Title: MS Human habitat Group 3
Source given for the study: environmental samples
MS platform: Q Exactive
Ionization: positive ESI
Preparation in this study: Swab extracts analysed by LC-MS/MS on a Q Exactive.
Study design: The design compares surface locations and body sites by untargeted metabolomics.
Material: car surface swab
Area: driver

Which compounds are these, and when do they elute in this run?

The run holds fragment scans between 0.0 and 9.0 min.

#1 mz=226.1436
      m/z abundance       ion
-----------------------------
  81.0705         6   C6H9+
  83.0861         7  C6H11+
  93.0704         6   C7H9+
  95.0860         6  C7H11+
  97.1017        19  C7H13+
 107.0859        11  C8H11+
 109.1015        12  C8H13+
 110.0604        10 C6H8NO+
 123.0806         6 C8H11O+
 125.0963        29
 152.1454         8
 156.0655        10 C7H10NO3+ loss of C5H10
 167.0703         6 C9H11O3+ loss of C3H9N
 180.1382        33 C11H18NO+ loss of CH2O2
 189.1121        17
 196.1333         5 C11H18NO2+ loss of CH2O
 203.0229         9
 226.1437       100 precursor
ID: Ion C12H20NO3+, likely [M+H]+ of C12H19NO3; structure open. (p = 0.86). Retention 238 s.

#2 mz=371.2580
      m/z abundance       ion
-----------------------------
  81.0705        81   C6H9+
  83.0498        57  C5H7O+
  93.0704        61   C7H9+
  95.0496        60  C6H7O+
  95.0861        90  C7H11+
  97.0653        37  C6H9O+
  99.0445        73 C5H7O2+
 105.0702        40   C8H9+
 107.0859        64  C8H11+
 109.0652        47  C7H9O+
 109.1015        61  C8H13+
 119.0858        57  C9H11+
 125.0962        57
 133.1012        43
 135.0805        39 C9H11O+
 139.0754        64 C8H11O2+
 147.1169        66 C11H15+
 149.0962       100 C10H13O+
ID: Tentative composition C24H35O3+. (p = 0.86). Retention 227 s.

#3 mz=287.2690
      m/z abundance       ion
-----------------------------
  81.0705         5   C6H9+
  83.0497         8  C5H7O+
  95.0861         4  C7H11+
 123.1169        17  C9H15+
 145.1012         4 C11H13+
 215.0831         4
 226.2164       100 C14H28NO+ loss of C2H7NO
 227.2198        18
 270.2425        12 C16H32NO2+ loss of NH3
 287.2688        22 precursor
ID: Ion C16H35N2O2+, likely [M+H]+ of C16H34N2O2; structure open. (p = 0.97). Retention 256 s.
Candidates for C16H34N2O2 [M+H]+, with the chance of each: 24% N-[2-(2-hydroxyethylamino)ethyl]dodecanamide, CCCCCCCCCCCC(=O)NCCNCCO; 76% other

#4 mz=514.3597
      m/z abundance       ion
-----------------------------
  81.0705         5   C6H9+
  87.0445         5 C4H7O2+
  89.0602        13 C4H9O2+
  99.0445         6 C5H7O2+
 103.0758        16 C5H11O2+
 107.0858         6  C8H11+
 115.0756         4 C6H11O2+
 117.0912        17 C6H13O2+
 125.0962         6
 131.0704       100 C6H11O3+
 132.0738         7
 133.0859         7
 175.1329         6 C9H19O3+
 189.1120         7 C9H17O4+
ID: Ion C24H52NO10+, likely [M+NH4]+ of C24H48O10; structure open. (p = 0.94). Retention 239 s.
Candidates for C24H48O10 [M+NH4]+, with the chance of each: 12% CC(O)COC(C)COC(C)COC(C)COC(C)COC(C)COC(C)COC(C)C(=O)O (in silico); 7% CC(O)COC(C)COC(C)COC(C)C(=O)OC(C)COC(C)COC(C)COC(C)CO; 5% CC(O)COC(C)COC(C)COC(C)COC(C)COC(C)COC(C)COCCC(=O)O; 76% other

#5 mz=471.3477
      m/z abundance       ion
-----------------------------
  81.0705        82   C6H9+
  93.0704        66   C7H9+
  95.0860        69  C7H11+
 105.0703        85   C8H9+
 107.0859        87  C8H11+
 109.0651       100  C7H9O+
 109.1015        78  C8H13+
 119.0858        97  C9H11+
 121.1014        40  C9H13+
 131.0856        38 C10H11+
 133.1012        69
 143.0857        40 C11H11+
 145.1012        60 C11H13+
 147.1168       100 C11H15+
 149.0961        35 C10H13O+
 157.1012        43 C12H13+
 159.1169        46 C12H15+
 175.1504        38
ID: Composition C30H47O4+; not identified further. (p = 0.99). Retention 222 s.

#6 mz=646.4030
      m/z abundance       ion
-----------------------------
  87.0446         9 C4H7O2+
  89.0602        29 C4H9O2+
  97.1016         5  C7H13+
 125.0962         7
 133.0860        18
 177.1121         5 C8H17O4+
 215.1277       100 C11H19O4+
 216.1310        13
 259.1537        15 C13H23O5+
 303.1800        12 C15H27O6+
 347.2058         6 C17H31O7+
ID: Ion C29H60NO14+, likely [M+NH4]+ of C29H56O14; structure open. (p = 0.98). Retention 212 s.
Candidates for C29H56O14 [M+NH4]+, with the chance of each: 16% O=C(O)CCCCCCCC(=O)OCCOCCOCCOCCOCCOCCOCCOCCOCCOCCO (in silico); 84% other

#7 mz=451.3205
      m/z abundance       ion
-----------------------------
  81.0704        67   C6H9+
  83.0497        74  C5H7O+
  93.0703        67   C7H9+
  95.0860        71  C7H11+
 105.0702        73   C8H9+
 107.0858        95  C8H11+
 109.0650        45  C7H9O+
 109.1015        71  C8H13+
 119.0857        69  C9H11+
 121.1013        48  C9H13+
 131.0855        41 C10H11+
 133.1012        62
 135.0804        39 C9H11O+
 145.1011        55 C11H13+
 147.1168        77 C11H15+
 149.0961       100 C10H13O+
 157.1012        39 C12H13+
 159.1167        49 C12H15+
ID: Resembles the [M+H]+ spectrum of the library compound (CC1(C(=O)O)CCC2(C)CCC3(C)C(=C2C1)CC(=O)C1C2(C)CCC(=O)C(C)(C)C2CCC13C, m/z 469.3312); the precursor differs by -H2O. That gives C30H43O3+. The formula is firmer than the structure. Retention 230 s.

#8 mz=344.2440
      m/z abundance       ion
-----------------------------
  76.0400       100 C2H6NO2+
  81.0705        76   C6H9+
  93.0704        54   C7H9+
  95.0860        86  C7H11+
 105.0702        36   C8H9+
 107.0859        58  C8H11+
 109.1015        78  C8H13+
 119.0857        38  C9H11+
 121.1013        46  C9H13+
 123.1170        40  C9H15+
 125.0962        35
 133.1013        43
 135.0805        53 C9H11O+
 135.1168        37 C10H15+
 145.1030        37
 147.1168        42 C11H15+
 251.2002        51 C16H27O2+ loss of C2H7NO3
 327.2326        33
ID: Ion C18H34NO5+, likely [M+H]+ of C18H33NO5; structure open. Class: Carboxylic acids and derivatives. (p = 0.95). Retention 231 s.
Candidates for C18H33NO5 [M+H]+, with the chance of each: 9% O=C(O)CNC(=O)CCCCCCCCC(=O)CCCCCCO (in silico); 3% 16-(carboxymethylamino)-16-oxohexadecanoic acid, O=C(O)CCCCCCCCCCCCCCC(=O)NCC(=O)O (in silico); 88% other

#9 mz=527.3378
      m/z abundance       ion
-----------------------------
  81.0704        16   C6H9+
  87.0446        12 C4H7O2+
  89.0602        41
  93.0703        12   C7H9+
  95.0860        18  C7H11+
  97.1016        12  C7H13+
  99.0444        10 C5H7O2+
 101.0601        18 C5H9O2+
 103.0757        11 C5H11O2+
 107.0859        18  C8H11+
 109.1016        12  C8H13+
 123.0804        11 C8H11O+
 125.0962        27
 133.0859        26
 133.1010        12
 189.1145        11
 227.1309        11
 527.3352       100 precursor
ID: Ion C30H48NaO6+, likely [M+Na]+ of C30H48O6; structure open. (p = 0.97). Retention 285 s.

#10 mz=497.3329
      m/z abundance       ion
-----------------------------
  81.0713        13
  89.0602        26 C4H9O2+
  95.0498        13  C6H7O+
  95.0859        12  C7H11+
  99.0445        13 C5H7O2+
 103.0770        18
 107.0859        14  C8H11+
 115.0757        22 C6H11O2+
 117.0926        27
 119.0859        13  C9H11+
 125.0979        14
 131.0704       100 C6H11O3+
 133.0861        16
 135.0808        12 C9H11O+
 137.0599        14 C8H9O2+
 149.0962        13 C10H13O+
 175.1331        11 C9H19O3+
 497.3284        19 precursor
ID: Composition C24H49O10+; not identified further. This ion alone may not settle the call. (p = 0.92). Retention 239 s.

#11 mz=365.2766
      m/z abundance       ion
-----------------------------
 126.0526        52 C4H9NNaO2+
 240.2319        30 C15H30NO+
 241.2352         7
 262.2138        43 C15H29NNaO+
 263.2172         9
 307.2715        58 C17H36N2NaO+ loss of C2H2O2
 308.2748        14
 365.2771       100 precursor
ID: [M+Na]+ of C19H38N2O3: Lauramidopropyl betaine, CCCCCCCCCCCC(=O)NCCC[N+](C)(C)CC(=O)[O-], or an isomer much like it. Class: Carboxylic acids and derivatives. (p = 0.91). Retention 259 s.
Candidates for C19H38N2O3 [M+Na]+, with the chance of each: 91% Lauramidopropyl betaine, CCCCCCCCCCCC(=O)NCCC[N+](C)(C)CC(=O)[O-]; 9% other

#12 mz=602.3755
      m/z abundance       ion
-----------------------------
  87.0446         7 C4H7O2+
  89.0602        26 C4H9O2+
  97.1016         4  C7H13+
 125.0962         6
 133.0860        15
 177.1120         4 C8H17O4+
 215.1277       100 C11H19O4+
 216.1310        13
 259.1537        16 C13H23O5+
 303.1798        11 C15H27O6+
 347.2058         5
 567.3375         5 C27H51O12+ loss of H2O + NH3
ID: Ion C27H56NO13+, likely [M+NH4]+ of C27H52O13; structure open. (p = 0.98). Retention 209 s.
Candidates for C27H52O13 [M+NH4]+, with the chance of each: 15% O=C(O)CCCCCCCC(=O)OCCOCCOCCOCCOCCOCCOCCOCCOCCO (in silico); 7% O=C(CCCCCCCC(=O)OCCOCCOCCOCCOCCO)OCCOCCOCCOCCO (in silico); 78% other

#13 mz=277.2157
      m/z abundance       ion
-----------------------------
  79.0548        37   C6H7+
  81.0705        99   C6H9+
  91.0547        76   C7H7+
  93.0703        82   C7H9+
  95.0860       100  C7H11+
 105.0703        80   C8H9+
 107.0858        70  C8H11+
 109.1015        62  C8H13+
 117.0700        53   C9H9+
 119.0857        41  C9H11+
 121.1013        60  C9H13+
 131.0492        93
 132.0570        54
 133.1012        39
 135.1168        57 C10H15+
 147.1167        34 C11H15+
 149.1325        43 C11H17+
 233.1327        68
ID: Level 3: C18H30O3 | [M+H-H2O]+ | FA 18:3;O or isomer. Belongs to fatty acid. Retention 260 s.

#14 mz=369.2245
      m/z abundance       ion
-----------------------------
  81.0705         9   C6H9+
  93.0704         8   C7H9+
  95.0497         6  C6H7O+
  95.0859         8  C7H11+
 105.0702         6   C8H9+
 107.0859        10  C8H11+
 109.0652         6  C7H9O+
 109.1016         8  C8H13+
 119.0857         8  C9H11+
 121.1012         5  C9H13+
 123.0807         5 C8H11O+
 125.0963         5
 133.1012         6
 135.0805         7 C9H11O+
 145.1011         6 C11H13+
 147.1167         4 C11H15+
 149.0961         5 C10H13O+
 369.2246       100 precursor
ID: Ion C18H34NaO6+, likely [M+Na]+ of C18H34O6; structure open. Class: Fatty Acyls. This ion alone may not settle the call. (p = 0.91). Retention 237 s.

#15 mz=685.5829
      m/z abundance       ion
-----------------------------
 240.2319       100 C15H30NO+
 241.2351        17
 343.2950        12 C19H39N2O3+
ID: Composition C38H77N4O6+; not identified further. (p = 0.97). Retention 258 s.
Candidates for C19H38N2O3 [2M+H]+, with the chance of each: 30% Lauramidopropyl betaine, CCCCCCCCCCCC(=O)NCCC[N+](C)(C)CC(=O)[O-]; 70% other

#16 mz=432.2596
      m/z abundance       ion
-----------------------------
  83.0861        16  C6H11+
  95.0860        11  C7H11+
  97.1016        22  C7H13+
 107.0858        28  C8H11+
 123.0443        14 C7H7O2+
 125.0963        44
 135.0805        20 C9H11O+
 153.0910        16 C9H13O2+
 163.0389        12 C9H7O3+
 170.1175       100 C9H16NO2+
 171.1226        13
 181.0497        15 C9H9O4+
 189.1121        26 C9H17O4+
 198.1852        11 C12H24NO+
 227.1274        38 C12H19O4+
 244.1542        12 C12H22NO4+
 245.1379        26 C12H21O5+
 414.2493        26 C21H36NO7+ loss of H2O
ID: Ion C21H38NO8+, likely [M+H]+ of C21H37NO8; structure open. (p = 0.91). Retention 217 s.

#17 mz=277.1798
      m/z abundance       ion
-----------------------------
  81.0705        20   C6H9+
  93.0704        32   C7H9+
  95.0860        28  C7H11+
 105.0702        27   C8H9+
 107.0859        31  C8H11+
 109.1015        22  C8H13+
 119.0857        22  C9H11+
 121.1013        19  C9H13+
 125.0963        21
 131.0856        52 C10H11+
 133.1012        19
 135.0805        19 C9H11O+
 145.1011        39 C11H13+
 157.1011        22 C12H13+
 173.0960        34 C12H13O+
 189.1146        38
 191.1065       100 C12H15O2+ loss of C5H10O
 259.1689        36 C17H23O2+ loss of H2O
ID: Level 3: related to the [M+H-2H2O]+ ion of Dihydroartemisinin, CC1CCC2C(C)C(O)OC3OC4(C)CCC1C32OO4, with +C2H4 (+28.0313 Da). That gives C17H25O3+. The formula is firmer than the structure. Retention 206 s.

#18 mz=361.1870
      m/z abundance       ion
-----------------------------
 101.0601        13 C5H9O2+
 111.0444        22 C6H7O2+
 115.0757         5 C6H11O2+
 129.0547        20 C6H9O3+
 147.0651        12 C6H11O4+
 167.0702        14 C9H11O3+
 215.1277       100 C11H19O4+
 216.1311        15
ID: Ion C17H29O8+, likely [M+H]+ of C17H28O8; structure open. Class: Carboxylic acids and derivatives. (p = 0.94). Retention 224 s.
Candidates for C17H28O8 [M+H]+, with the chance of each: 46% CC(C)(COC(=O)CCCCC(=O)O)COC(=O)CCCCC(=O)O; 10% 6-[5-(5-carboxypentanoyloxy)pentoxy]-6-oxohexanoic acid, O=C(O)CCCCC(=O)OCCCCCOC(=O)CCCCC(=O)O; 9% 6-[3-(5-carboxypentanoyloxy)pentoxy]-6-oxohexanoic acid, CCC(CCOC(=O)CCCCC(=O)O)OC(=O)CCCCC(=O)O; 5% 6-[2-(5-carboxypentanoyloxy)pentoxy]-6-oxohexanoic acid, CCCC(COC(=O)CCCCC(=O)O)OC(=O)CCCCC(=O)O; 4% 6-[4-(5-carboxypentanoyloxy)pentoxy]-6-oxohexanoic acid, CC(CCCOC(=O)CCCCC(=O)O)OC(=O)CCCCC(=O)O; 26% other

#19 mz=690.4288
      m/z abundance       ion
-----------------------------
  87.0446         9 C4H7O2+
  89.0602        34 C4H9O2+
  97.1016         5  C7H13+
 125.0963         6
 133.0860        21
 177.1120         6 C8H17O4+
 215.1277       100 C11H19O4+
 216.1311        12
 259.1538        15 C13H23O5+
 303.1799        11 C15H27O6+
 347.2061         5 C17H31O7+
ID: Ion C31H64NO15+, likely [M+NH4]+ of C31H60O15; structure open. (p = 0.95). Retention 213 s.
Candidates for C31H60O15 [M+NH4]+, with the chance of each: 20% O=C(O)CCCCCCCC(=O)OCCOCCOCCOCCOCCOCCOCCOCCOCCOCCOCCO (in silico); 80% other

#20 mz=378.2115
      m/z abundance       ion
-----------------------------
 101.0601         8 C5H9O2+
 111.0443        14 C6H7O2+
 129.0547        14 C6H9O3+
 147.0652         8 C6H11O4+
 215.1277       100 C11H19O4+
 216.1311        14
ID: Ion C17H32NO8+, likely [M+NH4]+ of C17H28O8; structure open. Class: Carboxylic acids and derivatives. (p = 0.95). Retention 225 s.
Candidates for C17H28O8 [M+NH4]+, with the chance of each: 48% CC(C)(COC(=O)CCCCC(=O)O)COC(=O)CCCCC(=O)O; 11% 6-[5-(5-carboxypentanoyloxy)pentoxy]-6-oxohexanoic acid, O=C(O)CCCCC(=O)OCCCCCOC(=O)CCCCC(=O)O; 6% 6-[3-(5-carboxypentanoyloxy)pentoxy]-6-oxohexanoic acid, CCC(CCOC(=O)CCCCC(=O)O)OC(=O)CCCCC(=O)O; 5% 6-[4-(5-carboxypentanoyloxy)pentoxy]-6-oxohexanoic acid, CC(CCCOC(=O)CCCCC(=O)O)OC(=O)CCCCC(=O)O; 4% 6-[2-(5-carboxypentanoyloxy)pentoxy]-6-oxohexanoic acid, CCCC(COC(=O)CCCCC(=O)O)OC(=O)CCCCC(=O)O; 26% other

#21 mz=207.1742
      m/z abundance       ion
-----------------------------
  81.0704        33   C6H9+
  91.0546        15   C7H7+
  93.0703        24   C7H9+
  95.0859        37  C7H11+
 105.0702        15   C8H9+
 107.0858        31  C8H11+
 109.1014        38 C8H13+ loss of C6H10O
 119.0857        27 C9H11+ loss of C5H12O
 121.1013        24 C9H13+ loss of C5H10O
 123.1169        23 C9H15+ loss of C5H8O
 133.1011        48
 147.1167        27 C11H15+ loss of C3H8O
 149.0960        14 C10H13O+ loss of C4H10
 149.1323        14 C11H17+ loss of C3H6O
 163.1479        17 C12H19+ loss of C2H4O
 189.1636       100 C14H21+ loss of H2O
 190.1671        20
 207.1741        93 precursor
ID: Composition C14H23O+; not identified further. (p = 1.00). Retention 288 s.

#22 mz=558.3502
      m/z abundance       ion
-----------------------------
  87.0446         8 C4H7O2+
  89.0602        22 C4H9O2+
  97.1017         5  C7H13+
 125.0963         6
 133.0860        12
 215.1278       100 C11H19O4+
 216.1310        14
 259.1538        13 C13H23O5+
 303.1799        11 C15H27O6+
 347.2062         4
 523.3109         6 C25H47O11+ loss of H2O + NH3
ID: Ion C25H52NO12+, likely [M+NH4]+ of C25H48O12; structure open. (p = 0.98). Retention 207 s.
Candidates for C25H48O12 [M+NH4]+, with the chance of each: 13% O=C(O)CCCCCCCC(=O)OCCOCCOCCOCCOCCOCCOCCOCCO (in silico); 9% O=C(CCCCCCCC(=O)OCCOCCOCCOCCO)OCCOCCOCCOCCO (in silico); 78% other

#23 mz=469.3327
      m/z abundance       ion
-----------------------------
  81.0705        73   C6H9+
  93.0704        64   C7H9+
  95.0860        64  C7H11+
 105.0702        70   C8H9+
 107.0859       100  C8H11+
 109.1015        63  C8H13+
 119.0858        78  C9H11+
 121.1014        63  C9H13+
 125.0963        78
 131.0857        49 C10H11+
 133.1013        71
 145.1029        71
 147.1168        64 C11H15+
 149.0961        59 C10H13O+
 159.1169        46 C12H15+
 163.1116        48 C11H15O+
 227.1308        50
 245.0694        44
ID: [M+H]+ of C30H44O4; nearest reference CC1(C(=O)O)CCC2(C)CCC3(C)C(=C2C1)CC(=O)C1C2(C)CCC(=O)C(C)(C)C2CCC13C, or a close isomer. Retention 240 s.

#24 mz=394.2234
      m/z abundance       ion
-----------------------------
 135.0805        49 C9H11O+
 136.0838         5
 183.1378         7
 209.1172       100 C12H17O3+
 210.1205        16
ID: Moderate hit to Bisphenol A bis(2,3-dihydroxypropyl) ether, CC(C)(c1ccc(OCC(O)CO)cc1)c1ccc(OCC(O)CO)cc1; C21H28O6 as [M+NH4]+. The formula is firmer than the structure. Compound class: Benzenoids > Benzene and substituted derivatives. Retention 207 s.

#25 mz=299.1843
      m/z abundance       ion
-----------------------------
  81.0704        13   C6H9+
  83.0497        25  C5H7O+
  83.0861         8  C6H11+
  93.0703        14   C7H9+
  95.0860        17  C7H11+
  97.0652        13  C6H9O+
 101.0601        83 C5H9O2+
 107.0859        17  C8H11+
 109.1015        11  C8H13+
 111.0443       100 C6H7O2+
 111.0808         8 C7H11O+
 112.0476         8
 129.0547        61 C6H9O3+
 135.1169        45 C10H15+
 147.0652        27 C6H11O4+
 153.1273        44 C10H17O+
 171.1378        11 C10H19O2+
 226.2162        14
ID: Composition C16H27O5+; not identified further. (p = 1.00). Retention 257 s.
